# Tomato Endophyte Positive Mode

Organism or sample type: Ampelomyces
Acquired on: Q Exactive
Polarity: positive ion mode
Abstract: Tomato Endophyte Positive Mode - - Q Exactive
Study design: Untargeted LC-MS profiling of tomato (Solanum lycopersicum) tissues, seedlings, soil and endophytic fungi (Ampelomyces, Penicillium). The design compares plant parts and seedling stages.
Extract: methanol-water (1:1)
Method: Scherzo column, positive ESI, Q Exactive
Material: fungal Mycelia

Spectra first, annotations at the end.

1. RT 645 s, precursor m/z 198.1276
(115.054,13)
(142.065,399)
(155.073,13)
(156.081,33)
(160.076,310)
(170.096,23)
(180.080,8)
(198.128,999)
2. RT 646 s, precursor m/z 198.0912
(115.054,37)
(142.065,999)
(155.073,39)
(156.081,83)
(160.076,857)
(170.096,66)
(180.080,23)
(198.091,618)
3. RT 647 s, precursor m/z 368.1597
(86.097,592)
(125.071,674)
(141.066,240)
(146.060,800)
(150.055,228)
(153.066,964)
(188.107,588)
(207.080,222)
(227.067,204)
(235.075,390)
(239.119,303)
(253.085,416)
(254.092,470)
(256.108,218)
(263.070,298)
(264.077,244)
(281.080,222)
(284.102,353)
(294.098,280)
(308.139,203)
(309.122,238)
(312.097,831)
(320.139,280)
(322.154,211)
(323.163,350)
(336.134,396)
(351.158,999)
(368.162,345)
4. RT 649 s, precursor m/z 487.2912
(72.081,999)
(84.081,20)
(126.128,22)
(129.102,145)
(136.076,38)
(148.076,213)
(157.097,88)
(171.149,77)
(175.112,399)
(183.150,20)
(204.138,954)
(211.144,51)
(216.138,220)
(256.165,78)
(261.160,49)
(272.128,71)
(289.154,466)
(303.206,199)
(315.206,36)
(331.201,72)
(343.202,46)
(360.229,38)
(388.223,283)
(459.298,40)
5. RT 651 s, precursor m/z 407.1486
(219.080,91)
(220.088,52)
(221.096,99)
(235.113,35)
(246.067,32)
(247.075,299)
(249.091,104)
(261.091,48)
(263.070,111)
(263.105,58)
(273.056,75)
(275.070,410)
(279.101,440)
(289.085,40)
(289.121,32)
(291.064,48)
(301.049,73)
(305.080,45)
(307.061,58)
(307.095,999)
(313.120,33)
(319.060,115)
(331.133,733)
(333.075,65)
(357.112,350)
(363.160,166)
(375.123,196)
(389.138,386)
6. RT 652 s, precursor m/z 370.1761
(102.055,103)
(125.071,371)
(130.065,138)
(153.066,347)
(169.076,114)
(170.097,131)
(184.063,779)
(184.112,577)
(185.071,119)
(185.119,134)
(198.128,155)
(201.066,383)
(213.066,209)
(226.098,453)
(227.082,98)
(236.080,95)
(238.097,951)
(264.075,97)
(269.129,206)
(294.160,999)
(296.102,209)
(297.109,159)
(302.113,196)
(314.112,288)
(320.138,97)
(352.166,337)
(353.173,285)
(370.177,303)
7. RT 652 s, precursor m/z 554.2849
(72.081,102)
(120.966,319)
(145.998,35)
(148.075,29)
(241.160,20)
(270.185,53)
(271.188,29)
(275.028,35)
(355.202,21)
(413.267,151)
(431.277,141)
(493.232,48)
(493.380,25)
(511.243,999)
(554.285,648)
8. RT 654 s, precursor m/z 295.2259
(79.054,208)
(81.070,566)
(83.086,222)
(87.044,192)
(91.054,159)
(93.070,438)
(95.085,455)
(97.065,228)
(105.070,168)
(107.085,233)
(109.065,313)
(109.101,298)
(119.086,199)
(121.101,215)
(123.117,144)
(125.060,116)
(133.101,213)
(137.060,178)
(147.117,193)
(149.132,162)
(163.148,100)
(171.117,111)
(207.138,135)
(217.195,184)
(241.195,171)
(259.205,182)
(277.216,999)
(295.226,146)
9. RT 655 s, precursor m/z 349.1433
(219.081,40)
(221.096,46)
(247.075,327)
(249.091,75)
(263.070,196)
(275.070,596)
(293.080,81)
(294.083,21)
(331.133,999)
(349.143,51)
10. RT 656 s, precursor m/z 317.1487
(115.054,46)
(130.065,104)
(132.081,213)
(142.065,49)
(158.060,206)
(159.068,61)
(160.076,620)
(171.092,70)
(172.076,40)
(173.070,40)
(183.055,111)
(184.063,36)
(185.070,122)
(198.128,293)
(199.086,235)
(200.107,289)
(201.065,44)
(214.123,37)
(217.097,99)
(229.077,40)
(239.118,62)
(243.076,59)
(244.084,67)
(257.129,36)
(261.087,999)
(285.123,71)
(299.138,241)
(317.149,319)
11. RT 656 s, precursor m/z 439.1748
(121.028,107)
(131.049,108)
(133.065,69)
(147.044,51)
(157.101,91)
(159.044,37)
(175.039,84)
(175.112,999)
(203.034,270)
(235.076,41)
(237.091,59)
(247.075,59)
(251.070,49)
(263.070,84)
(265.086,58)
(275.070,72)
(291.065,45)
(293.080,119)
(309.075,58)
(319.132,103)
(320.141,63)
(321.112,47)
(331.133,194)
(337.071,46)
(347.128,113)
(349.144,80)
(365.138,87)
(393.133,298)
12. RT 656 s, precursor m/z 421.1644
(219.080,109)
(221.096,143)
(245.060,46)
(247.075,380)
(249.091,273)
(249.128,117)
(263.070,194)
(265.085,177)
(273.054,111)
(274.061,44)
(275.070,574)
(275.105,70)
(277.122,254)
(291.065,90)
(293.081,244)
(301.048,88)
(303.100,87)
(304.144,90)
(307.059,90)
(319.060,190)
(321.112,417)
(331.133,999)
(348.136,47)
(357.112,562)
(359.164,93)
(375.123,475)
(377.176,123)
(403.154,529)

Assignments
1 (198.1276): Composition C14H16N+; not identified further.
Peak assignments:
- 142.065 C10H8N+ (C4H8 lost)
- 156.081 C11H10N+ (C3H6 lost)
- 170.096 C12H12N+ (C2H4 lost)
- 198.128 C14H16N+ precursor
2 (198.0912): C13H12NO+; most likely C13H11NO as [M+H]+. No structure assigned. Class: Quinolines and derivatives.
Peak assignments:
- 142.065 C10H8N+ (C3H4O lost)
- 156.081 C11H10N+ (C2H2O lost)
- 160.076 C10H10NO+ (C3H2 lost)
- 170.096 C12H12N+ (CO lost)
- 198.091 C13H12NO+ precursor
3 (368.1597): C20H22N3O4+; most likely C20H21N3O4 as [M+H]+. No structure assigned.
Peak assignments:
- 86.097 C5H12N+
- 125.071 C6H9N2O+
- 141.066 C6H9N2O2+
- 146.060 C9H8NO+
- 150.055 C8H8NO2+
- 153.066 C7H9N2O2+
- 188.107 C12H14NO+
- 207.080 C15H11O+
- 235.075 C16H11O2+
- 239.119 C15H15N2O+
- 253.085 C16H13O3+
- 254.092 C14H12N3O2+
- 256.108 C14H14N3O2+
- 263.070 C17H11O3+
- 264.077 C15H10N3O2+
- 281.080 C15H11N3O3+•
- 284.102 C15H14N3O3+ (C5H8O lost)
- 308.139 C18H18N3O2+ (C2H4O2 lost)
- 312.097 C16H14N3O4+ (C4H8 lost)
- 320.139 C19H18N3O2+ (CH4O2 lost)
- 322.154 C19H20N3O2+ (CH2O2 lost)
- 323.163 C19H21N3O2+•
- 336.134 C19H18N3O3+ (CH4O lost)
- 351.158 C20H21N3O3+•
- 368.162 C20H22N3O4+ precursor
4 (487.2912): C26H39N4O5+; most likely C26H38N4O5 as [M+H]+. No structure assigned. Class: Carboxylic acids and derivatives.
Ranked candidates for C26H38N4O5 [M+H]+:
- CC(C)=CCc1cc(CC2NC(=O)C(C(C)C)NC(=O)C(C(C)C)NC(=O)CNC2=O)ccc1O (in silico) 0.18
- something else 0.82
Peak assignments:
- 72.081 C4H10N+
- 129.102 C6H13N2O+
- 148.076 C9H10NO+
- 157.097 C7H13N2O2+
- 171.149 C9H19N2O+
- 175.112 C12H15O+
- 204.138 C13H18NO+
- 211.144 C11H19N2O2+
- 216.138 C14H18NO+
- 256.165 C12H22N3O3+
- 261.160 C15H21N2O2+
- 272.128 C16H18NO3+
- 289.154 C16H21N2O3+
- 303.206 C18H27N2O2+
- 331.201 C19H27N2O3+
- 343.202 C20H27N2O3+
- 388.223 C21H30N3O4+ (C5H9NO lost)
- 459.298 C25H39N4O4+ (CO lost)
5 (407.1486): C24H23O6+; most likely C24H22O6 as [M+H]+. No structure assigned.
Ranked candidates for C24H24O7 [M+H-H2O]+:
- Butyrolactone I, COC(=O)C1(Cc2ccc(O)c(CC=C(C)C)c2)OC(=O)C(O)=C1c1ccc(O)cc1 0.12
- something else 0.88
Peak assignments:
- 219.080 C16H11O+
- 221.096 C16H13O+
- 247.075 C17H11O2+
- 249.091 C17H13O2+
- 261.091 C18H13O2+
- 263.070 C17H11O3+
- 275.070 C18H11O3+
- 279.101 C18H15O3+
- 291.064 C18H11O4+
- 305.080 C19H13O4+
- 307.061 C18H11O5+
- 307.095 C19H15O4+
- 319.060 C19H11O5+ (C5H12O lost)
- 331.133 C22H19O3+ (C2H4O3 lost)
- 333.075 C20H13O5+ (C4H10O lost)
- 357.112 C23H17O4+ (CH6O2 lost)
- 363.160 C23H23O4+ (CO2 lost)
- 375.123 C23H19O5+ (CH4O lost)
- 389.138 C24H21O5+ (H2O lost)
6 (370.1761): Best ion formula, uncertain: C20H24N3O4+.
Peak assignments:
- 102.055 C4H8NO2+
- 125.071 C6H9N2O+
- 130.065 C9H8N+
- 153.066 C7H9N2O2+
- 169.076 C11H9N2+
- 170.097 C12H12N+
- 184.063 C11H8N2O+•
- 184.112 C13H14N+
- 185.071 C11H9N2O+
- 185.119 C13H15N+•
- 198.128 C14H16N+
- 201.066 C11H9N2O2+
- 213.066 C12H9N2O2+
- 226.098 C13H12N3O+
- 227.082 C13H11N2O2+
- 238.097 C14H12N3O+
- 269.129 C16H17N2O2+
- 294.160 C18H20N3O+ (C2H4O3 lost)
- 296.102 C16H14N3O3+ (C4H10O lost)
- 302.113 C15H16N3O4+ (C5H8 lost)
- 314.112 C16H16N3O4+ (C4H8 lost)
- 320.138 C19H18N3O2+ (CH6O2 lost)
- 352.166 C20H22N3O3+ (H2O lost)
- 353.173 C20H23N3O3+•
- 370.177 C20H24N3O4+ precursor
7 (554.2849): C26H46NNaO8P+; most likely C26H46NO8P as [M+Na]+. No structure assigned.
Ranked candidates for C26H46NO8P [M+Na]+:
- CC1CCCC=CCCCCCCCCC(O)CC2OC2C(OP(=O)(O)OCCN)CC=CC(=O)O1 (in silico) 0.19
- something else 0.81
Peak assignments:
- 72.081 C4H10N+
- 270.185 C18H24NO+
- 493.232 C24H39NaO7P+ (C2H7NO lost)
- 511.243 C24H41NaO8P+ (C2H5N lost)
- 554.285 C26H46NNaO8P+ precursor
8 (295.2259): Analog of FA 18:2;O; mass difference -2.0157, -H2. Ion C18H31O3+, neutral C18H30O3. Treat the relationship as a lead only.
Peak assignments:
- 79.054 C6H7+
- 81.070 C6H9+
- 83.086 C6H11+
- 91.054 C7H7+
- 93.070 C7H9+
- 95.085 C7H11+
- 97.065 C6H9O+
- 105.070 C8H9+
- 107.085 C8H11+
- 109.065 C7H9O+
- 109.101 C8H13+
- 119.086 C9H11+
- 121.101 C9H13+
- 123.117 C9H15+
- 133.101 C10H13+
- 147.117 C11H15+
- 149.132 C11H17+
- 163.148 C12H19+
- 207.138 C13H19O2+ (C5H12O lost)
- 241.195 C18H25+ (3 H2O lost)
- 259.205 C18H27O+ (2 H2O lost)
- 277.216 C18H29O2+ (H2O lost)
- 295.226 C18H31O3+ precursor
9 (349.1433): Composition C22H21O4+; not identified further.
Peak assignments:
- 219.081 C16H11O+
- 221.096 C16H13O+
- 247.075 C17H11O2+
- 249.091 C17H13O2+
- 263.070 C17H11O3+ (C5H10O lost)
- 275.070 C18H11O3+ (C4H10O lost)
- 293.080 C18H13O4+ (C4H8 lost)
- 331.133 C22H19O3+ (H2O lost)
- 349.143 C22H21O4+ precursor
10 (317.1487): C17H21N2O4+; most likely C17H20N2O4 as [M+H]+. No structure assigned.
Peak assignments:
- 115.054 C9H7+
- 130.065 C9H8N+
- 132.081 C9H10N+
- 142.065 C10H8N+
- 158.060 C10H8NO+
- 160.076 C10H10NO+
- 171.092 C11H11N2+
- 172.076 C11H10NO+
- 183.055 C11H7N2O+
- 185.070 C11H9N2O+
- 198.128 C14H16N+
- 199.086 C12H11N2O+
- 200.107 C13H14NO+
- 201.065 C11H9N2O2+
- 217.097 C12H13N2O2+
- 239.118 C15H15N2O+ (C2H6O3 lost)
- 243.076 C13H11N2O3+ (C4H10O lost)
- 261.087 C13H13N2O4+ (C4H8 lost)
- 285.123 C16H17N2O3+ (CH4O lost)
- 299.138 C17H19N2O3+ (H2O lost)
- 317.149 C17H21N2O4+ precursor
11 (439.1748): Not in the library, but it fragments like Butyrolactone I (COC(=O)C1(Cc2ccc(O)c(CC=C(C)C)c2)OC(=O)C(=O)C1c1ccc(O)cc1) offset by +14.0157 = +CH2. Ion C25H27O7+, neutral C25H26O7. Reads as one more CH2 (methylated form or homolog).
Peak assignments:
- 121.028 C7H5O2+
- 131.049 C9H7O+
- 133.065 C9H9O+
- 147.044 C9H7O2+
- 157.101 C12H13+
- 159.044 C10H7O2+
- 175.039 C10H7O3+
- 175.112 C12H15O+
- 203.034 C11H7O4+
- 235.076 C16H11O2+
- 237.091 C16H13O2+
- 247.075 C17H11O2+
- 251.070 C16H11O3+
- 263.070 C17H11O3+
- 265.086 C17H13O3+
- 275.070 C18H11O3+
- 291.065 C18H11O4+
- 293.080 C18H13O4+
- 309.075 C18H13O5+
- 319.132 C21H19O3+
- 321.112 C20H17O4+
- 331.133 C22H19O3+
- 337.071 C19H13O6+
- 347.128 C22H19O4+ (C3H8O3 lost)
- 349.144 C22H21O4+ (C3H6O3 lost)
- 365.138 C22H21O5+ (C3H6O2 lost)
- 393.133 C23H21O6+ (C2H6O lost)
12 (421.1644): Level 3: related to the [M+H-H2O]+ ion of Butyrolactone I, COC(=O)C1(Cc2ccc(O)c(CC=C(C)C)c2)OC(=O)C(O)=C1c1ccc(O)cc1, with +CH2 (+14.0157 Da). That gives C25H25O6+. The scaffold is a hypothesis.
Peak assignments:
- 219.080 C16H11O+
- 221.096 C16H13O+
- 245.060 C17H9O2+
- 247.075 C17H11O2+
- 249.091 C17H13O2+
- 249.128 C18H17O+
- 263.070 C17H11O3+
- 275.070 C18H11O3+
- 277.122 C19H17O2+
- 303.100 C20H15O3+
- 319.060 C19H11O5+
- 321.112 C20H17O4+
- 331.133 C22H19O3+ (C3H6O3 lost)
- 357.112 C23H17O4+ (C2H8O2 lost)
- 359.164 C24H23O3+ (CH2O3 lost)
- 375.123 C23H19O5+ (C2H6O lost)
- 377.176 C24H25O4+ (CO2 lost)
- 403.154 C25H23O5+ (H2O lost)
